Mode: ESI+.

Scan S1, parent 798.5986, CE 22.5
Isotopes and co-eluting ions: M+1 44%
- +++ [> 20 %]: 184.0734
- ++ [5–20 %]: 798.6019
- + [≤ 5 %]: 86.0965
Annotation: Ion formula probably C45H85NO8P+. Retention 531 s.
Peak formulas, by exact mass: 184.0734: C5H15NO4P+; 798.6019: precursor

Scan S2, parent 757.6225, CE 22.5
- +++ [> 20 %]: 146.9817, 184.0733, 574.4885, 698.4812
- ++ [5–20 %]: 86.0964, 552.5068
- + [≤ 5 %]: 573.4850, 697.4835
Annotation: Lipid SM 38:2;O2 (C43H85N2O6P, [M+H]+); chains and positions are not fixed. Estimated probability 0.99. Retention 519 s.
Peak formulas, by exact mass: 86.0964: C5H12N+; 184.0733: C5H15NO4P+

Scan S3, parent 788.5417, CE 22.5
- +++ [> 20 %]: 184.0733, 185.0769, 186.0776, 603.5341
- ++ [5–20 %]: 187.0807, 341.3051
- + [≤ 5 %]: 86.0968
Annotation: Lipid PS 36:2 (C42H78NO10P, [M+H]+); chains and positions are not fixed. Estimated probability 0.90. Retention 515 s.
Peak formulas, by exact mass: 184.0733: C5H15NO4P+; 341.3051: C21H41O3+; 603.5341: C39H71O4+

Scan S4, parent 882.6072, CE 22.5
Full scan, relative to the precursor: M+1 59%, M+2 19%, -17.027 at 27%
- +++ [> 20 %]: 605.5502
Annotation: Likely formula C45H85O13P ([M+NH4]+, ion C45H89NO13P+). Estimated probability 0.99. Retention 517 s.
Peak formulas, by exact mass: 605.5502: C39H73O4+

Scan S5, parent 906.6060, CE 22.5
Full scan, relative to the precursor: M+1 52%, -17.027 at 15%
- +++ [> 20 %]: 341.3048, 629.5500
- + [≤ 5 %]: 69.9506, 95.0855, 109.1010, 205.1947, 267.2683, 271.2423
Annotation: [M+NH4]+ of PI 38:3, C47H85O13P (rule-based lipid annotation). Sum composition; the individual chains are not resolved. Retention 517 s.
Peak formulas, by exact mass: 341.3048: C21H41O3+; 629.5500: C41H73O4+

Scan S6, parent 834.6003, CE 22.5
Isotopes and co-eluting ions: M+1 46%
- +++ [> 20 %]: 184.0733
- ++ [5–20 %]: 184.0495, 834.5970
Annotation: Level 3: PC 40:6 | C48H84NO8P | [M+H]+. Retention 521 s.
Peak formulas, by exact mass: 184.0733: C5H15NO4P+; 834.5970: precursor

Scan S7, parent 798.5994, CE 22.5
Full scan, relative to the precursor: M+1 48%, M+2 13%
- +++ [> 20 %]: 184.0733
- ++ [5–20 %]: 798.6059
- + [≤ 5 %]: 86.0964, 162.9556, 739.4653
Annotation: Ion formula probably C45H85NO8P+. Retention 523 s.
Peak formulas, by exact mass: 184.0733: C5H15NO4P+; 798.6059: precursor

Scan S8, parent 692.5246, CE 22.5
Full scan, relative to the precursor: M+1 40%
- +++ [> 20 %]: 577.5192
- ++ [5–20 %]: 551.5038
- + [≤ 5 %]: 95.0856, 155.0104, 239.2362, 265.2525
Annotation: The ion is C37H75NO8P+. Estimated probability 0.98. Retention 523 s.
Peak formulas, by exact mass: 551.5038: C35H67O4+

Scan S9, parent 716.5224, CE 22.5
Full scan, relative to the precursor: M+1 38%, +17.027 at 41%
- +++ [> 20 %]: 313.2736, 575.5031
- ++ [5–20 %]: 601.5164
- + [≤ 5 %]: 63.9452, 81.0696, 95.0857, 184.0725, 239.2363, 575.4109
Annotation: Level 3: PE 34:2 | C39H74NO8P | [M+H]+. Sum composition; the individual chains are not resolved. Retention 518 s.
Peak formulas, by exact mass: 313.2736: C19H37O3+; 575.5031: C37H67O4+

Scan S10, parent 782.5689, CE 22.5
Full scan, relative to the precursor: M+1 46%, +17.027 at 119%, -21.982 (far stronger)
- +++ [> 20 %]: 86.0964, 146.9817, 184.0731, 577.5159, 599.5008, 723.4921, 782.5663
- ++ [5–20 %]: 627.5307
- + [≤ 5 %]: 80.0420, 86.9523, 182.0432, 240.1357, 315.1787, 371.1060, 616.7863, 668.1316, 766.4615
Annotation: The ion is C42H82NNaO8P+. Likely class: Glycerophospholipids. Estimated probability 0.97. Retention 533 s.
Peak formulas, by exact mass: 86.0964: C5H12N+; 146.9817: C2H5NaO4P+; 723.4921: C39H73NaO8P+ (loss of C3H9N); 782.5663: precursor

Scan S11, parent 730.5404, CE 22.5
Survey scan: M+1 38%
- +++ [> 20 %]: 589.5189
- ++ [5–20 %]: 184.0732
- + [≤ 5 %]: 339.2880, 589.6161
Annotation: The ion is C40H77NO8P+. Likely class: Glycerophospholipids. Estimated probability 1.00. Retention 529 s.
Peak formulas, by exact mass: 184.0732: C5H15NO4P+; 589.5189: C38H69O4+

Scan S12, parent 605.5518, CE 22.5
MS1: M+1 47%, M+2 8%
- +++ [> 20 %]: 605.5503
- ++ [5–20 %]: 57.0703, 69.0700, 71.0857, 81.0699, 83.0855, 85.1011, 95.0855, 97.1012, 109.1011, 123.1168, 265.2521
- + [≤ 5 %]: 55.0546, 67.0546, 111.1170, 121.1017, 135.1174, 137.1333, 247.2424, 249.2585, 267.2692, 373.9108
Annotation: Likely formula C39H74O5 ([M+H-H2O]+, ion C39H73O4+). Likely class: Glycerolipids. Estimated probability 0.97. Retention 518 s.
Peak formulas, by exact mass: 55.0546: C4H7+; 57.0703: C4H9+; 67.0546: C5H7+; 69.0700: C5H9+; 71.0857: C5H11+; 81.0699: C6H9+; 83.0855: C6H11+; 85.1011: C6H13+; 95.0855: C7H11+; 97.1012: C7H13+; 109.1011: C8H13+; 111.1170: C8H15+; 121.1017: C9H13+; 123.1168: C9H15+; 135.1174: C10H15+; 137.1333: C10H17+; 247.2424: C18H31+; 249.2585: C18H33+; 265.2521: C18H33O+; 267.2692: C18H35O+; 605.5503: precursor

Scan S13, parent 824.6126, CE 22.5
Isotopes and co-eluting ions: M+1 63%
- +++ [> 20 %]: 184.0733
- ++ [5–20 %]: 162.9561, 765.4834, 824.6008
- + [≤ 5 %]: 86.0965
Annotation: The ion is C47H87NO8P+. Likely class: Glycerophospholipids. Estimated probability 0.99. Retention 533 s.
Peak formulas, by exact mass: 184.0733: C5H15NO4P+

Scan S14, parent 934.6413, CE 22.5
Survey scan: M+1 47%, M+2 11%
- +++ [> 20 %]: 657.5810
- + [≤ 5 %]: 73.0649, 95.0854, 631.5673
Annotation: Fragments are those of a phosphatidylinositol. Mass fits PI 40:3, C49H89O13P, as [M+NH4]+. Retention 533 s.
Peak formulas, by exact mass: 657.5810: C43H77O4+

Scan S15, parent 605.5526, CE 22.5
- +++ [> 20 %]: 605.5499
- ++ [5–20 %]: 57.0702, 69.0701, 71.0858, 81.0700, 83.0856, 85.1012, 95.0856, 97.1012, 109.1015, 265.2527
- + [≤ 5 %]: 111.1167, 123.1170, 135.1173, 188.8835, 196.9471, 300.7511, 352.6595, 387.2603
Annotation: Likely formula C39H74O5 ([M+H-H2O]+, ion C39H73O4+). Likely class: Glycerolipids. Estimated probability 0.93. Retention 526 s.
Peak formulas, by exact mass: 57.0702: C4H9+; 69.0701: C5H9+; 71.0858: C5H11+; 81.0700: C6H9+; 83.0856: C6H11+; 85.1012: C6H13+; 95.0856: C7H11+; 97.1012: C7H13+; 109.1015: C8H13+; 111.1167: C8H15+; 123.1170: C9H15+; 135.1173: C10H15+; 265.2527: C18H33O+; 605.5499: precursor

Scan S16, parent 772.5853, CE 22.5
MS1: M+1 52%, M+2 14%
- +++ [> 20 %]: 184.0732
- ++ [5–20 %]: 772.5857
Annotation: Likely formula C43H82NO8P ([M+H]+, ion C43H83NO8P+). Estimated probability 0.96. Retention 516 s.
Peak formulas, by exact mass: 184.0732: C5H15NO4P+; 772.5857: precursor

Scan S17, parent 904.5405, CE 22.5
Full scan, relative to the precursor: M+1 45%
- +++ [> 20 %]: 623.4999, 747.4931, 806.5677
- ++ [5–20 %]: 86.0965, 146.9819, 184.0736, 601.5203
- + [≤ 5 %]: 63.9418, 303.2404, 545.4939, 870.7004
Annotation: No annotation. Retention 515 s.

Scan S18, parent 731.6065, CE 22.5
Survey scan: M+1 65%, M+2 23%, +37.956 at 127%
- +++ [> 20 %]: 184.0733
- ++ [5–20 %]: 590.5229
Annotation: The ion is C41H84N2O6P+. Estimated probability 1.00. Retention 524 s.
Peak formulas, by exact mass: 184.0733: C5H15NO4P+

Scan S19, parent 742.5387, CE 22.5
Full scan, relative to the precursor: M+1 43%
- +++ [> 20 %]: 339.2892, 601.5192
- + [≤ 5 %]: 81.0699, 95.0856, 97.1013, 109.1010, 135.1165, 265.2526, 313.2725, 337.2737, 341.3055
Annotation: [M+H]+ of PE 36:3, C41H76NO8P (rule-based lipid annotation). Retention 522 s.
Peak formulas, by exact mass: 95.0856: C7H11+; 339.2892: C21H39O3+; 341.3055: C21H41O3+; 601.5192: C39H69O4+

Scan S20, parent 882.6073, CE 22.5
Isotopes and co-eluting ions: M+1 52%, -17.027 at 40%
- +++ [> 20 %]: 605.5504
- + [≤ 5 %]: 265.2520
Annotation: Lipid: PI 36:1 (C45H85O13P, [M+NH4]+). Only the total of carbons and double bonds is known. Retention 525 s.
Peak formulas, by exact mass: 605.5504: C39H73O4+

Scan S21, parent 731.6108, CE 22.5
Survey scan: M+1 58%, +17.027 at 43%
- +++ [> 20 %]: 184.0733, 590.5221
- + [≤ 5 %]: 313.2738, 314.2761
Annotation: The ion is C41H84N2O6P+. Likely class: Sphingolipids. Estimated probability 0.99. Retention 532 s.
Peak formulas, by exact mass: 184.0733: C5H15NO4P+; 313.2738: C19H37O3+

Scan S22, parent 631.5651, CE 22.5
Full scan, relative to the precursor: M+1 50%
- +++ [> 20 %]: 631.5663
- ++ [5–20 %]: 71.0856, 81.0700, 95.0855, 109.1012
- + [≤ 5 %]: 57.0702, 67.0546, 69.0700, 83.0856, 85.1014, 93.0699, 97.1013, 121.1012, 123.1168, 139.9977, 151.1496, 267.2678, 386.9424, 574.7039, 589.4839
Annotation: The ion is C41H75O4+. Likely class: Glycerolipids. Estimated probability 0.97. Retention 528 s.
Peak formulas, by exact mass: 57.0702: C4H9+; 67.0546: C5H7+; 69.0700: C5H9+; 71.0856: C5H11+; 81.0700: C6H9+; 83.0856: C6H11+; 85.1014: C6H13+; 93.0699: C7H9+; 95.0855: C7H11+; 97.1013: C7H13+; 109.1012: C8H13+; 121.1012: C9H13+; 123.1168: C9H15+; 267.2678: C18H35O+; 631.5663: precursor

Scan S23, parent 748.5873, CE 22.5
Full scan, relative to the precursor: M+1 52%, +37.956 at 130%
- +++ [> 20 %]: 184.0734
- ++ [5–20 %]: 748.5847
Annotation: Likely formula C41H82NO8P ([M+H]+, ion C41H83NO8P+). Likely class: Glycerophospholipids. Estimated probability 0.98. Retention 530 s.
Peak formulas, by exact mass: 184.0734: C5H15NO4P+; 748.5847: precursor

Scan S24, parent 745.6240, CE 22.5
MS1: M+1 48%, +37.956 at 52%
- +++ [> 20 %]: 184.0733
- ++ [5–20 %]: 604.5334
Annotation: Likely formula C42H85N2O6P ([M+H]+, ion C42H86N2O6P+). Estimated probability 1.00. Retention 533 s.
Peak formulas, by exact mass: 184.0733: C5H15NO4P+

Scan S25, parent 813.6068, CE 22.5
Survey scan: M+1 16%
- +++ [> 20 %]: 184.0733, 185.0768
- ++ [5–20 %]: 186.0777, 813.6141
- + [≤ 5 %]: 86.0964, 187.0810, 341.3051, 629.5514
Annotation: No confident match or formula. Retention 529 s.

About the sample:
Sample origin: Homo sapiens
MS platform: Thermo Q Exactive Orbitrap
Study design: Monophasic lipid extraction was characterised in HepG2 cancer cells. Cells were treated with a desaturase inhibitor for 24 h and compared with untreated controls to see changes in lipid families.
Treatment: desaturase inhibitor
Method: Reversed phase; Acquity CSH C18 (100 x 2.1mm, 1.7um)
Material: HepG2 cells
Strain: HepG2
Time: 24 h
Study: Monophasic lipidomics extraction in cancer cell line
Accession: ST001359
